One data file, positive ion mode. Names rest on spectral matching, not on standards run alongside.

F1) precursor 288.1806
118.050	100	C4H8NO3+
88.076	73	C4H10NO+
242.175	58	C13H24NO3+ (CH2O2 lost)
72.045	55	C3H6NO+
288.180	44	C14H26NO5+ (precursor)
270.170	42	C14H24NO4+ (H2O lost)
224.165	28	C13H22NO2+ (CH2O2 + H2O lost)
260.186	19	C13H26NO4+ (CO lost)
100.039	14	C4H6NO2+
70.066	11	C4H8N+
252.160	9	C14H22NO3+ (2 H2O lost)
156.081	8	C11H10N+
124.076	5	C7H10NO+
135.117	4	C10H15+
81.070	4	C6H9+
100.076	3
197.154	3
95.086	3
93.070	3
79.055	3
210.149	3
142.087	3
109.101	2
84.044	2
228.159	2
74.060	2
116.071	2
129.070	2
Annotation?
C14H26NO5+; most likely C14H25NO5 as [M+H]+. No structure assigned. Likely class: Carboxylic acids and derivatives. Confidence 0.83. Retention time: 8.0 min.

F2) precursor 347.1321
347.132	100	C13H24NaO9+ (precursor)
301.126	35	C12H22NaO7+ (CH2O2 lost)
185.079	19	C7H14NaO4+
203.053	8	C6H12NaO6+
285.131	7	C12H22NaO6+ (CH2O3 lost)
185.043	5	C6H10NaO5+
167.068	4	C7H12NaO3+
85.029	2	C4H5O2+
329.116	2
284.098	2
278.175	1
97.029	1
86.097	1
81.034	1
84.081	1
311.103	1
123.117	1
Identity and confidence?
C13H24NaO9+; most likely C13H24O9 as [M+Na]+. No structure assigned. Confidence 0.97. Retention time: 8.0 min.
Chance of each structure for C13H24O9 [M+Na]+: 11% O=C(O)C(O)CCCCCOC1OC(CO)C(O)C(O)C1O (in silico); 89% other

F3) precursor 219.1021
191.107	100	C12H15O2+ (CO lost)
219.102	51	C13H15O3+ (precursor)
135.044	47	C8H7O2+ (C5H8O lost)
107.049	21	C7H7O+
145.101	20	C11H13+ (C2H2O3 lost)
149.096	17	C10H13O+ (C3H2O2 lost)
79.055	16	C6H7+
173.096	12	C12H13O+ (CH2O2 lost)
105.070	10	C8H9+
91.054	8	C7H7+
107.086	7	C8H11+
131.086	7	C10H11+ (C3H4O3 lost)
119.086	7	C9H11+
95.049	7	C6H7O+
117.070	6	C9H9+
163.112	6	C11H15O+ (C2O2 lost)
93.070	4	C7H9+
121.065	4	C8H9O+ (C5H6O2 lost)
131.049	4
177.092	4
135.080	4
83.049	4
121.101	3
98.975	3
77.039	3
145.065	3
130.078	3
147.117	3
159.081	3
201.091	2
116.986	2
149.060	2
153.055	2
158.073	2
133.065	2
What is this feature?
The ion is C13H15O3+. Confidence 1.00. Retention time: 8.0 min.

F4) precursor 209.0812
149.060	100	C9H9O2+ (C2H4O2 lost)
121.065	78	C8H9O+ (C3H4O3 lost)
106.041	65	C7H6O+•
177.055	59	C10H9O3+ (CH4O lost)
209.081	38	C11H13O4+ (precursor)
91.054	32	C7H7+
93.034	28	C6H5O+
95.049	22	C6H7O+
83.049	21	C5H7O+
125.060	20	C7H9O2+ (C4H4O2 lost)
93.070	20	C7H9+
153.091	20	C9H13O2+ (C2O2 lost)
103.054	17	C8H7+
181.086	16	C10H13O3+ (CO lost)
131.086	14	C10H11+ (CH2O4 lost)
121.101	13
131.049	12	C9H7O+ (C2H6O3 lost)
148.052	12	C9H8O2+•
149.096	11
97.065	11	C6H9O+
134.036	11	C8H6O2+•
107.086	10	C8H11+
79.055	9	C6H7+
107.049	8	C7H7O+
153.055	8	C8H9O3+ (C3H4O lost)
137.060	7	C8H9O2+ (C3H4O2 lost)
109.065	7	C7H9O+
194.058	7
85.029	7	C4H5O2+
75.044	7	C3H7O2+
145.101	7
105.070	7	C8H9+
133.101	6
159.044	6	C10H7O2+ (CH6O2 lost)
163.076	6	C10H11O2+ (CH2O2 lost)
151.112	6
What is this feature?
The ion is C11H13O4+. Confidence 1.00. Retention time: 8.0 min.

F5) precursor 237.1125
191.107	100	C12H15O2+ (CH2O2 lost)
219.102	63	C13H15O3+ (H2O lost)
135.044	43	C8H7O2+
237.111	19	C13H17O4+ (precursor)
145.101	16	C11H13+ (C2H4O4 lost)
107.049	15	C7H7O+
83.049	15	C5H7O+
79.055	13	C6H7+
105.070	11	C8H9+
149.096	9	C10H13O+ (C3H4O3 lost)
153.055	9	C8H9O3+ (C5H8O lost)
173.096	8	C12H13O+ (CH2O2 + H2O lost)
119.086	8	C9H11+
209.093	7
163.112	7	C11H15O+ (C2H2O3 lost)
107.086	7	C8H11+
81.070	7	C6H9+
131.086	6	C10H11+
109.065	6	C7H9O+
91.054	6	C7H7+
121.065	5	C8H9O+
121.101	5
93.070	5	C7H9+
177.091	5	C11H13O2+ (C2H4O2 lost)
116.986	5
135.081	4	C9H11O+
117.070	4	C9H9+
147.117	4	C11H15+ (C2H2O4 lost)
195.150	4
134.997	4
131.049	4
95.049	3
98.975	3
149.060	3
177.008	3
163.076	3
Annotation?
C13H17O4+; most likely C13H16O4 as [M+H]+. No structure assigned. Confidence 0.84. Retention time: 8.0 min.
Chance of each structure for C13H16O4 [M+H]+: 21% CC1(C)CC(=O)C2=C(C1)OC1OC(=O)CC21C; 14% Cc1oc2c(c1CC(=O)O)C(=O)CC(C)(C)C2; 10% CC1(C)CC(=O)C2=C(C1)OC1(C)OC(=O)CC21; 5% CC1(C)CCC(=O)C2=C1C(=O)C(CC(=O)O)C2; 3% CC1(C)CC(=O)C2=C(C1)OC1(CCC(=O)O1)C2; 47% other

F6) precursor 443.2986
86.097	100	C5H12N+
443.298	98	C20H39N6O5+ (precursor)
70.066	30	C4H8N+
175.119	27	C6H15N4O2+
128.107	18	C7H14NO+
156.113	15	C7H14N3O+
271.177	13	C12H23N4O3+
158.093	10	C6H12N3O2+
183.149	10	C10H19N2O+
163.039	10	C9H7O3+
116.071	9	C5H10NO2+
211.145	6	C11H19N2O2+
115.087	5	C5H11N2O+
112.087	4	C5H10N3+
130.098	3
72.081	3
425.230	2
What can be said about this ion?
C20H39N6O5+; most likely C20H38N6O5 as [M+H]+. No structure assigned. Confidence 0.97. Retention time: 8.0 min.
Chance of each structure for C20H38N6O5 [M+H]+: 30% Leupeptin acid, CC(=O)NC(CC(C)C)C(=O)NC(CC(C)C)C(=O)NC(CCCN=C(N)N)C(=O)O; 70% other

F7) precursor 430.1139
314.066	100	C16H12NO6+
368.077	42	C19H14NO7+ (C2H6O2 lost)
329.066	36	C17H13O7+
430.114	36	C21H20NO9+ (precursor)
299.055	33	C16H11O6+
86.060	24	C4H8NO+
287.055	18	C15H11O6+
327.050	17	C17H11O7+
323.055	14	C18H11O6+
325.035	14	C17H9O7+
357.061	11	C18H13O8+ (C3H7NO lost)
339.051	10	C18H11O7+ (C3H9NO2 lost)
311.055	9	C17H11O6+
180.029	9	C8H6NO4+
70.066	7	C4H8N+
340.082	7	C18H14NO6+ (C3H6O3 lost)
74.060	6	C3H8NO+
86.097	5	C5H12N+
394.093	5	C21H16NO7+ (2 H2O lost)
283.060	4	C16H11O5+
116.071	4	C5H10NO2+
412.103	4
207.029	3
313.034	3
351.050	3
300.062	3
350.066	3
315.050	3
286.107	3
84.081	3
313.071	2
268.096	2
345.061	2
What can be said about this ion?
Ion formula probably C21H20NO9+. Confidence 0.79. Retention time: 8.0 min.

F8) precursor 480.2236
209.081	100	C11H13O4+
149.060	48	C9H9O2+
177.055	32	C10H9O3+
181.086	26	C10H13O3+
121.065	24	C8H9O+
106.041	17	C7H6O+•
153.091	14	C9H13O2+
93.034	13	C6H5O+
125.060	9	C7H9O2+
91.054	6	C7H7+
167.071	4	C9H11O3+
93.070	4	C7H9+
103.054	4
95.049	3
191.071	3
151.076	3
163.039	3
134.037	3
210.089	2
85.029	2
75.044	2
107.049	2
148.052	2
Annotation?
C24H34NO9+; most likely C24H30O9 as [M+NH4]+. No structure assigned. Confidence 0.96. Retention time: 8.0 min.

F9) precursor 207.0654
175.039	100	C10H7O3+ (CH4O lost)
119.049	97	C8H7O+ (C3H4O3 lost)
147.044	82	C9H7O2+ (C2H4O2 lost)
91.054	77	C7H7+
207.066	36	C11H11O4+ (precursor)
192.042	10	C10H8O4+•
189.091	10
179.071	9	C10H11O3+ (CO lost)
157.040	7
149.024	6	C8H5O3+ (C3H6O lost)
164.047	6
157.065	6
132.021	5
129.070	5	C10H9+ (CH2O4 lost)
174.068	4
119.086	3
81.034	3
118.041	3
136.052	3
135.045	3
146.036	2
189.127	2
103.054	2
89.039	2
95.049	2
105.070	2
161.133	2
Which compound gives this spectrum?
The ion is C11H11O4+. Likely class: Cinnamic acids and derivatives. Confidence 1.00. Retention time: 8.1 min.

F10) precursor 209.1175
149.060	100	C9H9O2+ (C3H8O lost)
121.065	94	C8H9O+ (C4H8O2 lost)
95.049	79	C6H7O+
106.042	60	C7H6O+•
177.055	59
131.086	57	C10H11+ (C2H6O3 lost)
149.096	46	C10H13O+ (C2H4O2 lost)
91.054	42	C7H7+
153.091	36	C9H13O2+ (C3H4O lost)
93.070	35	C7H9+
209.117	33	C12H17O3+ (precursor)
107.086	31	C8H11+
93.034	28	C6H5O+
145.101	25	C11H13+ (CH2O2 + H2O lost)
125.060	24	C7H9O2+ (C5H8O lost)
79.055	22	C6H7+
103.054	21	C8H7+
191.107	21	C12H15O2+ (H2O lost)
121.101	19
163.112	19	C11H15O+ (CH2O2 lost)
107.049	17	C7H7O+
181.086	16	C10H13O3+ (C2H4 lost)
105.070	16	C8H9+
99.044	14	C5H7O2+
97.065	12	C6H9O+
131.050	12	C9H7O+ (C3H10O2 lost)
83.049	11	C5H7O+
153.055	11	C8H9O3+ (C4H8 lost)
148.052	11	C9H8O2+•
134.036	10	C8H6O2+•
71.050	10	C4H7O+
109.065	10	C7H9O+
137.060	9	C8H9O2+ (C4H8O lost)
191.143	9
75.044	9	C3H7O2+
81.070	7	C6H9+
What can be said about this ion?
The ion is C12H17O3+. Confidence 0.99. Retention time: 8.1 min.

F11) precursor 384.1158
252.073	100	C9H10N5O4+ (*n1cnc2c(NC(CC(=O)O)C(=O)O)ncnc21)
162.078	24	C7H8N5+
384.116	16	C14H18N5O8+ (precursor)
136.062	14	C5H6N5+ protonated adenine
192.052	13	C7H6N5O2+
234.063	12	C9H8N5O3+
188.057	12	C8H6N5O+
206.068	7	C8H8N5O2+
148.062	3	C6H6N5+
Best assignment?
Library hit: S-N6-succinyladenosine; C14H17N5O8; [M+H]+; O=C(O)CC(Nc1ncnc2c1ncn2C1OC(CO)C(O)C1O)C(=O)O. Class: Purine nucleosides. Retention time: 8.1 min.

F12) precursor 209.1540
83.049	100	C5H7O+
167.143	98	C11H19O+ (C2H2O lost)
151.112	51	C10H15O+ (C3H6O lost)
83.086	38	C6H11+
209.154	38	C13H21O2+ (precursor)
109.101	28	C8H13+
107.086	28	C8H11+
95.049	28	C6H7O+
109.065	22	C7H9O+
149.096	20	C10H13O+ (C3H8O lost)
131.086	19	C10H11+ (C3H10O2 lost)
121.065	18	C8H9O+ (C5H12O lost)
121.101	17
125.096	16	C8H13O+ (C5H8O lost)
149.060	16
93.070	15	C7H9+
123.117	14	C9H15+ (C4H6O2 lost)
153.091	13	C9H13O2+ (C4H8 lost)
111.081	13	C7H11O+ (C6H10O lost)
97.065	12	C6H9O+
81.070	12	C6H9+
191.107	12
177.055	12
149.133	12	C11H17+ (C2H4O2 lost)
91.054	11	C7H7+
133.101	11
145.101	9	C11H13+ (C2H8O2 lost)
97.101	9	C7H13+
106.041	9
95.086	8	C7H11+
163.112	8	C11H15O+ (C2H6O lost)
79.055	8	C6H7+
105.070	7	C8H9+
191.143	6	C13H19O+ (H2O lost)
107.049	6	C7H7O+
99.044	6	C5H7O2+
Annotation?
The ion is C13H21O2+. Confidence 1.00. Retention time: 8.2 min.

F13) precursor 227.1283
85.065	100	C5H9O+
149.096	74	C10H13O+ (C2H6O3 lost)
131.086	72	C10H11+ (C2H8O4 lost)
191.107	71	C12H15O2+ (2 H2O lost)
167.071	62	C9H11O3+ (C3H8O lost)
209.118	54	C12H17O3+ (H2O lost)
167.107	38	C10H15O2+ (C2H4O2 lost)
145.101	33	C11H13+ (CH6O4 lost)
107.086	31	C8H11+
95.049	31	C6H7O+
163.112	31	C11H15O+ (CH2O2 + H2O lost)
121.101	30
227.128	25	C12H19O4+ (precursor)
93.070	22	C7H9+
79.055	21	C6H7+
105.070	20	C8H9+
119.086	20	C9H11+
121.065	19	C8H9O+
71.050	18
133.101	17
177.055	17
181.050	16
99.081	15
91.054	14	C7H7+
111.044	14	C6H7O2+
155.071	13	C8H11O3+ (C4H8O lost)
149.060	12	C9H9O2+ (C3H10O2 lost)
165.091	12	C10H13O2+ (C2H6O2 lost)
109.065	10	C7H9O+
140.047	10
107.049	10	C7H7O+
125.060	10	C7H9O2+
97.065	9	C6H9O+
153.091	9
137.096	9	C9H13O+ (C3H6O3 lost)
81.070	9	C6H9+
What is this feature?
[M+H]+ of C12H18O4. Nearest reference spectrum 12-hydroxyjasmonic acid, O=C(O)CC1CCC(=O)C1CC=CCCO; the fit is partial, so an isomer is as likely. Class: Lipids and lipid-like molecules / Fatty Acyls. Retention time: 8.2 min.

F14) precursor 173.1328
173.133	100	C13H17+ (precursor)
131.086	53	C10H11+ (C3H6 lost)
158.109	27	C12H14+•
145.101	24	C11H13+ (C2H4 lost)
143.086	16	C11H11+ (C2H6 lost)
119.086	11	C9H11+ (C4H6 lost)
117.070	9	C9H9+ (C4H8 lost)
105.070	7	C8H9+ (C5H8 lost)
129.070	7	C10H9+ (C3H8 lost)
91.054	7	C7H7+ (C6H10 lost)
115.054	6	C9H7+ (C4H10 lost)
144.094	6	C11H12+•
145.065	6
130.078	3
145.014	3
158.073	3
81.070	3	C6H9+ (C7H8 lost)
171.117	2
133.101	2
79.055	2
85.065	2
128.062	2
95.086	2
116.062	1
93.070	1
Best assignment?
The ion is C13H17+. Confidence 1.00. Retention time: 8.2 min.

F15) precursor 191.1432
191.142	100	C13H19O+ (precursor)
131.086	55	C10H11+ (C3H8O lost)
173.133	47	C13H17+ (H2O lost)
149.096	45	C10H13O+ (C3H6 lost)
107.086	35	C8H11+ (C5H8O lost)
133.101	34
145.101	27	C11H13+ (C2H6O lost)
121.101	26
105.070	26	C8H9+ (C5H10O lost)
135.081	26	C9H11O+ (C4H8 lost)
147.117	24	C11H15+ (C2H4O lost)
119.086	22	C9H11+ (C4H8O lost)
85.065	19	C5H9O+
95.086	18	C7H11+ (C6H8O lost)
81.070	17	C6H9+
149.133	15	C11H17+ (C2H2O lost)
91.054	14	C7H7+
93.070	14	C7H9+ (C6H10O lost)
163.075	11
103.054	11	C8H7+ (C5H12O lost)
158.109	11	C12H14+•
131.049	10
121.065	10	C8H9O+ (C5H10 lost)
109.065	10	C7H9O+ (C6H10 lost)
79.055	10	C6H7+
109.101	9	C8H13+ (C5H6O lost)
117.070	8	C9H9+ (C4H10O lost)
95.049	8	C6H7O+ (C7H12 lost)
83.049	7	C5H7O+
135.117	7	C10H15+ (C3H4O lost)
148.052	7
123.081	7	C8H11O+ (C5H8 lost)
163.149	7	C12H19+ (CO lost)
143.086	6	C11H11+ (C2H8O lost)
107.049	5	C7H7O+ (C6H12 lost)
97.065	5	C6H9O+ (C7H10 lost)
Identity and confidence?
The ion is C13H19O+. Confidence 1.00. Retention time: 8.2 min.

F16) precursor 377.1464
377.146	100	C17H21N4O6+ (precursor)
243.088	100	C12H11N4O2+ (*n1c2nc(=O)nc(O)c-2nc2cc(C)c(C)cc21)
172.087	23	C10H10N3+
216.077	14	C11H10N3O2+
99.044	6	C5H7O2+
200.082	6	C11H10N3O+
359.136	5	C17H19N4O5+ (H2O lost)
81.034	5	C5H5O+
198.066	3	C11H8N3O+
71.050	3	C4H7O+
75.044	3	C3H7O2+
73.029	2	C3H5O2+
136.062	2
Best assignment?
[M+H]+ of Riboflavin (C17H20N4O6); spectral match. Cc1cc2nc3c(O)nc(=O)nc-3n(CC(O)C(O)C(O)CO)c2cc1C. Belongs to Organoheterocyclic compounds > Pteridines and derivatives. Retention time: 8.2 min.

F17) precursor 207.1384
95.086	100	C7H11+
123.081	66	C8H11O+ (C5H8O lost)
149.096	55	C10H13O+ (C3H6O lost)
207.138	46	C13H19O2+ (precursor)
119.086	33	C9H11+ (C4H8O2 lost)
189.128	29	C13H17O+ (H2O lost)
161.133	28	C12H17+ (CH2O2 lost)
107.086	22	C8H11+
91.054	22	C7H7+
119.049	22	C8H7O+ (C5H12O lost)
175.039	20
147.117	20	C11H15+ (C2H4O2 lost)
121.101	20
105.070	19	C8H9+
147.044	17
165.128	14	C11H17O+ (C2H2O lost)
93.070	12	C7H9+
123.117	9	C9H15+ (C4H4O2 lost)
147.081	8	C10H11O+ (C3H8O lost)
133.101	8
137.096	7	C9H13O+ (C4H6O lost)
109.065	7	C7H9O+ (C6H10O lost)
85.065	7	C5H9O+
171.117	6	C13H15+ (2 H2O lost)
131.086	6	C10H11+ (C3H8O2 lost)
151.148	6	C11H19+ (C2O2 lost)
81.070	6	C6H9+
163.112	5	C11H15O+ (C2H4O lost)
113.060	5	C6H9O2+ (C7H10 lost)
95.049	5	C6H7O+
174.104	5
109.101	5	C8H13+ (C5H6O2 lost)
121.065	5	C8H9O+ (C5H10O lost)
79.054	4	C6H7+
83.049	4	C5H7O+
151.076	4	C9H11O2+ (C4H8 lost)
What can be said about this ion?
The ion is C13H19O2+. Confidence 1.00. Retention time: 8.2 min.
Chance of each structure for C13H18O2 [M+H]+: 8% 4-Oxo-b-ionone, CC(=O)C=CC1=C(C)C(=O)CCC1(C)C; 5% 3,5,5-trimethyl-4-[(E)-3-oxobut-1-enyl]cyclohex-2-en-1-one, CC(=O)C=CC1C(C)=CC(=O)CC1(C)C; 87% other

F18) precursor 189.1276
189.128	100	C13H17O+ (precursor)
119.086	29	C9H11+ (C4H6O lost)
171.117	27	C13H15+ (H2O lost)
161.133	22	C12H17+ (CO lost)
174.104	22	C12H14O+•
147.117	20	C11H15+ (C2H2O lost)
156.094	18	C12H12+•
105.070	17	C8H9+ (C5H8O lost)
147.081	15	C10H11O+ (C3H6 lost)
133.101	12
133.065	7	C9H9O+ (C4H8 lost)
159.081	7	C11H11O+ (C2H6 lost)
131.086	7	C10H11+ (C3H6O lost)
161.096	7	C11H13O+ (C2H4 lost)
145.101	6	C11H13+ (C2H4O lost)
91.054	6	C7H7+ (C6H10O lost)
165.022	5
129.070	5	C10H9+ (C3H8O lost)
143.086	5	C11H11+ (C2H6O lost)
93.070	5	C7H9+ (C6H8O lost)
160.089	5	C11H12O+•
159.117	4	C12H15+ (CH2O lost)
95.049	3	C6H7O+ (C7H10 lost)
135.081	3	C9H11O+ (C4H6 lost)
107.086	3	C8H11+ (C5H6O lost)
157.065	3
117.070	3	C9H9+ (C4H8O lost)
145.065	3	C10H9O+ (C3H8 lost)
81.070	3	C6H9+
174.068	2
128.062	2
162.055	2
141.070	2	C11H9+ (C2H8O lost)
79.054	2	C6H7+
121.065	2	C8H9O+ (C5H8 lost)
83.049	2	C5H7O+
What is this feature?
The ion is C13H17O+. Confidence 0.99. Retention time: 8.2 min.

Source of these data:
Species named by the depositors: Solanum lycopersicum
MS platform: Q Exactive
Extract: methanol-water (1:1)
Method: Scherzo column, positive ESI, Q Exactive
Material: soil
Project: Tomato Endophyte Positive Mode
